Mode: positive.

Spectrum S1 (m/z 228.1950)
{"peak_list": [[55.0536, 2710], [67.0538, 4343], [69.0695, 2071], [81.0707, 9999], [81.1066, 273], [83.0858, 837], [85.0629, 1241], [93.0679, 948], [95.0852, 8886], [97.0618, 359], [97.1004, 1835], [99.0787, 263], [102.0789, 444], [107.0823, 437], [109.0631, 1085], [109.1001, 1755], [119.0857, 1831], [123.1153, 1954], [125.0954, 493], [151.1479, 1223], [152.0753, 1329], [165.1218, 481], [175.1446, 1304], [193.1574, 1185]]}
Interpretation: The ion is C13H26NO2+.
Assigned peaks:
  55.0536 C4H7+
  67.0538 C5H7+
  69.0695 C5H9+
  81.0707 C6H9+
  83.0858 C6H11+
  95.0852 C7H11+
  97.1004 C7H13+
  109.1001 C8H13+
  119.0857 C9H11+
  125.0954 C8H13O+
  151.1479 C11H19+
  193.1574 C13H21O+

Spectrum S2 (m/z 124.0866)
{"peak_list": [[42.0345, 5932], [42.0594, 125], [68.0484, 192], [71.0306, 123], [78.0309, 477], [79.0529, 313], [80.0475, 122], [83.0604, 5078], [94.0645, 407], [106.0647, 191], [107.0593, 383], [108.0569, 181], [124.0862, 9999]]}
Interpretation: The ion is C6H10N3+.
Assigned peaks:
  42.0345 C2H4N+
  83.0604 C4H7N2+
  107.0593 C6H7N2+
  124.0862 precursor

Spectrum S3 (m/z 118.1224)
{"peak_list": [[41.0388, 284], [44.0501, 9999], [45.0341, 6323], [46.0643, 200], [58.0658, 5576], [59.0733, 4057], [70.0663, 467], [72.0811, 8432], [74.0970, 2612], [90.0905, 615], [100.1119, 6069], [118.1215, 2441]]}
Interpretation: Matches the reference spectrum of N,N-Diethylethanolamine. Formula C6H15NO, ion [M+H]+, structure C(CO)N(CC)CC. Class: Organic nitrogen compounds > Organonitrogen compounds.
Assigned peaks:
  44.0501 C2H6N+
  45.0341 C2H5O+
  46.0643 C2H8N+
  58.0658 C3H8N+
  72.0811 C4H10N+
  74.0970 C4H12N+
  100.1119 C6H14N+
  118.1215 precursor

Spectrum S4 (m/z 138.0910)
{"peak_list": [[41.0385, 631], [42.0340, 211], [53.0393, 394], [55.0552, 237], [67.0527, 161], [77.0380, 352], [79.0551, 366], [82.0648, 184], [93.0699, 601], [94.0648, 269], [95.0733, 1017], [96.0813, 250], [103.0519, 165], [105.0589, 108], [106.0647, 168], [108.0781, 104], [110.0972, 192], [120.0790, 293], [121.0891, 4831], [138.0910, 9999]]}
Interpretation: C8H12NO+; most likely C8H11NO as [M+H]+. No structure assigned.
Assigned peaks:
  41.0385 C3H5+
  42.0340 C2H4N+
  53.0393 C4H5+
  77.0380 C6H5+
  79.0551 C6H7+
  93.0699 C7H9+
  94.0648 C6H8N+
  96.0813 C6H10N+
  121.0891 C8H11N+•
  138.0910 precursor
Possible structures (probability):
  2,4,6-Trimethylpyridine 1-oxide, Cc1cc(C)[n+]([O-])c(C)c1 as [M+H]+: 0.25
  1-hydroxy-2,4,5-trimethylpyridin-1-ium, Cc1cc(C)[n+](O)cc1C as [M]+: 0.13
  1-hydroxy-2,3,6-trimethylpyridin-1-ium, Cc1ccc(C)[n+](O)c1C as [M]+: 0.09
  1-hydroxy-2,3,4-trimethylpyridin-1-ium, Cc1cc[n+](O)c(C)c1C as [M]+: 0.07
  2,3,5-trimethyl-1-oxidopyridin-1-ium, Cc1cc(C)c(C)[n+]([O-])c1 as [M+H]+: 0.04
  something else: 0.42

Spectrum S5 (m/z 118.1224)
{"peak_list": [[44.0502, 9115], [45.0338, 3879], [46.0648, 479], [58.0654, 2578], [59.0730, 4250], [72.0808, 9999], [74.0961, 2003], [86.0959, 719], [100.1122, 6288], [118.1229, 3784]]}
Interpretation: Level 2: N,N-Diethylethanolamine | C6H15NO | [M+H]+ | CCN(CC)CCO. (Organic nitrogen compounds > Organonitrogen compounds).
Assigned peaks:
  44.0502 C2H6N+
  45.0338 C2H5O+
  46.0648 C2H8N+
  58.0654 C3H8N+
  72.0808 C4H10N+
  74.0961 C4H12N+
  100.1122 C6H14N+
  118.1229 precursor

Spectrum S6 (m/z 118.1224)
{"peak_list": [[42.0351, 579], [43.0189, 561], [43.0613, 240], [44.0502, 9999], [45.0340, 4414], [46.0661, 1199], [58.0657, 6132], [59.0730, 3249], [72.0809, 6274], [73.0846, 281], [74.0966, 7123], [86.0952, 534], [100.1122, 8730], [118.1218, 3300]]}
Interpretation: [M+H]+, C6H15NO, CCN(CC)CCO, N,N-Diethylethanolamine [level 2] A positional isomer or stereoisomer could give the same spectrum. Belongs to Organic nitrogen compounds > Organonitrogen compounds.
Assigned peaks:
  44.0502 C2H6N+
  45.0340 C2H5O+
  46.0661 C2H8N+
  58.0657 C3H8N+
  72.0809 C4H10N+
  74.0966 C4H12N+
  100.1122 C6H14N+
  118.1218 precursor

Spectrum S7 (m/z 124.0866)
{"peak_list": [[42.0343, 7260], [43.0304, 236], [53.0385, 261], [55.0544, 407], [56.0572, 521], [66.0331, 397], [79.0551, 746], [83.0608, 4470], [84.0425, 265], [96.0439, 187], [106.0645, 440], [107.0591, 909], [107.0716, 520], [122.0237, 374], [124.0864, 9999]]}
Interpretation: The ion is C6H10N3+.
Assigned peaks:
  42.0343 C2H4N+
  55.0544 C4H7+
  66.0331 C4H4N+
  83.0608 C4H7N2+
  124.0864 precursor

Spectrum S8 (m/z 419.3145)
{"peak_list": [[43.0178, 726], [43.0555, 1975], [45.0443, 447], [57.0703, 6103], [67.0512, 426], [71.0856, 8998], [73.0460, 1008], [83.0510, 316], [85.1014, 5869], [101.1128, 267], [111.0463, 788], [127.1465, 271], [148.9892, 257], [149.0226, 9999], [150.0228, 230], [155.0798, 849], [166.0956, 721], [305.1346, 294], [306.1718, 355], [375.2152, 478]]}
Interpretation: Putatively Bis(3,5,5-trimethylhexyl) phthalate (C26H42O4, [M+H]+): CC(CCOC(=O)c1ccccc1C(=O)OCCC(C)CC(C)(C)C)CC(C)(C)C The isomer Maxacalcitol (C=C1C(=CC=C2CCCC3(C)C2CCC3C(C)OCCC(C)(C)O)CC(O)CC1O) fits about as well.
Assigned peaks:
  57.0703 C4H9+
  71.0856 C5H11+
  85.1014 C6H13+
  149.0226 C8H5O3+

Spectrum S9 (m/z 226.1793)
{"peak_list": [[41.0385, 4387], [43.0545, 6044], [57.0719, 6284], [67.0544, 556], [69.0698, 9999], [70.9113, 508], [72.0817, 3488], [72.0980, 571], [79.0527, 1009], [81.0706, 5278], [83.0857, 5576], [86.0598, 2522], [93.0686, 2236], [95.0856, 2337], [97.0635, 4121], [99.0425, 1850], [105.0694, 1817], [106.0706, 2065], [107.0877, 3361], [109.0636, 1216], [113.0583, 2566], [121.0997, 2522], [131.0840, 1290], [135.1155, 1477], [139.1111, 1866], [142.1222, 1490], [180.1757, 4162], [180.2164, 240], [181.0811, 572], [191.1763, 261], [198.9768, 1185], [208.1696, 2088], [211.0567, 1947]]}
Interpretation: The ion is C13H24NO2+.
Assigned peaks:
  41.0385 C3H5+
  43.0545 C3H7+
  67.0544 C5H7+
  69.0698 C5H9+
  72.0817 C4H10N+
  81.0706 C6H9+
  83.0857 C6H11+
  86.0598 C4H8NO+
  95.0856 C7H11+
  105.0694 C8H9+
  139.1111 C9H15O+
  142.1222 C8H16NO+
  208.1696 C13H22NO+
Possible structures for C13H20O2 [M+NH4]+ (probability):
  CC(=O)C=CC12OC1(C)CCCC2(C)C: 0.07
  CC(=O)C=CC12OC(CC1C)CC2(C)C: 0.05
  something else: 0.88

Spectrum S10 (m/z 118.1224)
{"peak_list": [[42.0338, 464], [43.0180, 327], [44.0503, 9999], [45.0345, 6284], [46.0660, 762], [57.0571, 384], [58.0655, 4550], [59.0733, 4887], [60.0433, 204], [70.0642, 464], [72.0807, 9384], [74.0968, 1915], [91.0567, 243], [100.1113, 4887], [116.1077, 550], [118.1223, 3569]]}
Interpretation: [M+H]+ of N,N-Diethylethanolamine (C6H15NO); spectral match. CCN(CC)CCO No standard was run, so an isomer is possible. Belongs to Organonitrogen compounds.
Assigned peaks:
  44.0503 C2H6N+
  45.0345 C2H5O+
  46.0660 C2H8N+
  58.0655 C3H8N+
  70.0642 C4H8N+
  72.0807 C4H10N+
  74.0968 C4H12N+
  100.1113 C6H14N+
  118.1223 precursor

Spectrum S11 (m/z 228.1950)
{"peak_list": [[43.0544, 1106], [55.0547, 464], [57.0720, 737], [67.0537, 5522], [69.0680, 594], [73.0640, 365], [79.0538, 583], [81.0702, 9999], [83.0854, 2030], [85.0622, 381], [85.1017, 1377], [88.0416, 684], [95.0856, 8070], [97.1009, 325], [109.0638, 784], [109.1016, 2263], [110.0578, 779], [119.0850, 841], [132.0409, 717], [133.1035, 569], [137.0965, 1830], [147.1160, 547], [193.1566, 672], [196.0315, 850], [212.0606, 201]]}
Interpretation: The ion is C13H26NO2+.
Assigned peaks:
  43.0544 C3H7+
  55.0547 C4H7+
  67.0537 C5H7+
  79.0538 C6H7+
  81.0702 C6H9+
  83.0854 C6H11+
  85.1017 C6H13+
  95.0856 C7H11+
  109.0638 C7H9O+
  109.1016 C8H13+
  119.0850 C9H11+
  147.1160 C11H15+

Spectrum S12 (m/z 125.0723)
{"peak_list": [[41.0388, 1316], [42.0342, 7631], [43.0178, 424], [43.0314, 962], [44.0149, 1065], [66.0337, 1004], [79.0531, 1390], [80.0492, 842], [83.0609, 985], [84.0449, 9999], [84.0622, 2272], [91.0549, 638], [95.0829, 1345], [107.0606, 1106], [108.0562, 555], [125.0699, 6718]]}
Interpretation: The ion is C6H9N2O+.
Assigned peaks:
  41.0388 C3H5+
  42.0342 C2H4N+
  43.0178 C2H3O+
  66.0337 C4H4N+
  80.0492 C5H6N+
  83.0609 C4H7N2+
  84.0449 C4H6NO+
  107.0606 C6H7N2+
  125.0699 precursor

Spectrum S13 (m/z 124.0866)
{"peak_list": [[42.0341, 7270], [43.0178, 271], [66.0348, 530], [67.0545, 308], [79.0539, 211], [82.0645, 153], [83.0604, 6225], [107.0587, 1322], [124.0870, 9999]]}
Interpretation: The ion is C6H10N3+.
Assigned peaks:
  42.0341 C2H4N+
  66.0348 C4H4N+
  67.0545 C5H7+
  83.0604 C4H7N2+
  124.0870 precursor

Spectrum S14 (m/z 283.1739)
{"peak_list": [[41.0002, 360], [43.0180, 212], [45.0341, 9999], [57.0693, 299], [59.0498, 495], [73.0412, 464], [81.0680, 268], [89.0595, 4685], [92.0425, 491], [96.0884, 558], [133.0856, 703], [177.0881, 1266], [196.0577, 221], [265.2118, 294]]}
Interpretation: [M+H]+ of C12H26O7: Hexaethylene glycol, OCCOCCOCCOCCOCCOCCO. Likely class: Organooxygen compounds.
Assigned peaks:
  45.0341 C2H5O+
  59.0498 C3H7O+
  89.0595 C4H9O2+ (*CCOCCO)
  133.0856 C6H13O3+ (*CCOCCOCCO)
Possible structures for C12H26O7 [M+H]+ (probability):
  Hexaethylene glycol, OCCOCCOCCOCCOCCOCCO: 0.94
  something else: 0.06

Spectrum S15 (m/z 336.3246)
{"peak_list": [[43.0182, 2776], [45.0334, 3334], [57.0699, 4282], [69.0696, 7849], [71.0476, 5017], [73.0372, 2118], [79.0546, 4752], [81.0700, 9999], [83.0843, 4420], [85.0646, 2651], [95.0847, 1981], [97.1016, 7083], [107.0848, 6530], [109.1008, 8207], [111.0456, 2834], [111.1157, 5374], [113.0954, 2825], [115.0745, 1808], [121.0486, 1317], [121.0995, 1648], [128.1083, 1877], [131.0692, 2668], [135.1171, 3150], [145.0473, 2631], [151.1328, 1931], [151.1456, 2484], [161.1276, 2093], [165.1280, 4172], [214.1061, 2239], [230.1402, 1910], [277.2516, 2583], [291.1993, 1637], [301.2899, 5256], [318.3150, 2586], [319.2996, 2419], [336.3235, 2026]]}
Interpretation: Best ion formula, uncertain: C22H42NO+.
Assigned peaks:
  43.0182 C2H3O+
  45.0334 C2H5O+
  57.0699 C4H9+
  69.0696 C5H9+
  79.0546 C6H7+
  81.0700 C6H9+
  85.0646 C5H9O+
  95.0847 C7H11+
  97.1016 C7H13+
  107.0848 C8H11+
  109.1008 C8H13+
  111.1157 C8H15+
  113.0954 C7H13O+
  135.1171 C10H15+
  165.1280 C11H17O+
  277.2516 C19H33O+
  301.2899 C22H37+
  318.3150 C22H40N+
  319.2996 C22H39O+
  336.3235 precursor

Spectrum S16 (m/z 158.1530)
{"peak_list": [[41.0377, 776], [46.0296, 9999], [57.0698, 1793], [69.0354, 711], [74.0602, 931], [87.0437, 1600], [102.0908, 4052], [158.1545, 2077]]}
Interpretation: C9H20NO+; most likely C9H19NO as [M+H]+. No structure assigned. Likely class: Carboxylic acids and derivatives.
Assigned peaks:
  41.0377 C3H5+
  46.0296 CH4NO+
  57.0698 C4H9+
  74.0602 C3H8NO+
  102.0908 C5H12NO+
  158.1545 precursor

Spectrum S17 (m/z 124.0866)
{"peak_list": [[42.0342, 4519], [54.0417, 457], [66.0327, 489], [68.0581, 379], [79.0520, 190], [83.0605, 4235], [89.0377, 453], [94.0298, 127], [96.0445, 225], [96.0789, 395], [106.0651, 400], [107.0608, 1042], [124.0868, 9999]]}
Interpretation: The ion is C6H10N3+.
Assigned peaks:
  42.0342 C2H4N+
  83.0605 C4H7N2+
  107.0608 C6H7N2+
  124.0868 precursor

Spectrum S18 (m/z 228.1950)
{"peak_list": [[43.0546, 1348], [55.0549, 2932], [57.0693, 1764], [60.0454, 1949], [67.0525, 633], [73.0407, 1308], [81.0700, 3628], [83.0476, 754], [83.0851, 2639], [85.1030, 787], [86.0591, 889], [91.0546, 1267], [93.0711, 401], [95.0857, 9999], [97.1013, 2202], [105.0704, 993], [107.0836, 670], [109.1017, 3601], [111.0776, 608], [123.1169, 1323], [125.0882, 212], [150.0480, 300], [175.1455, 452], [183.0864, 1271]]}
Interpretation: The ion is C13H26NO2+.
Assigned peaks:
  43.0546 C3H7+
  55.0549 C4H7+
  57.0693 C4H9+
  60.0454 C2H6NO+
  81.0700 C6H9+
  83.0851 C6H11+
  86.0591 C4H8NO+
  91.0546 C7H7+
  95.0857 C7H11+
  97.1013 C7H13+
  105.0704 C8H9+
  109.1017 C8H13+
  123.1169 C9H15+
Possible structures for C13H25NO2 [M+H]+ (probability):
  13-aminotridec-8-enoic acid, NCCCCC=CCCCCCCC(=O)O: 0.35
  something else: 0.65

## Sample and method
Species: Homo sapiens
Instrument: 6545 Q-TOF LC/MS
Study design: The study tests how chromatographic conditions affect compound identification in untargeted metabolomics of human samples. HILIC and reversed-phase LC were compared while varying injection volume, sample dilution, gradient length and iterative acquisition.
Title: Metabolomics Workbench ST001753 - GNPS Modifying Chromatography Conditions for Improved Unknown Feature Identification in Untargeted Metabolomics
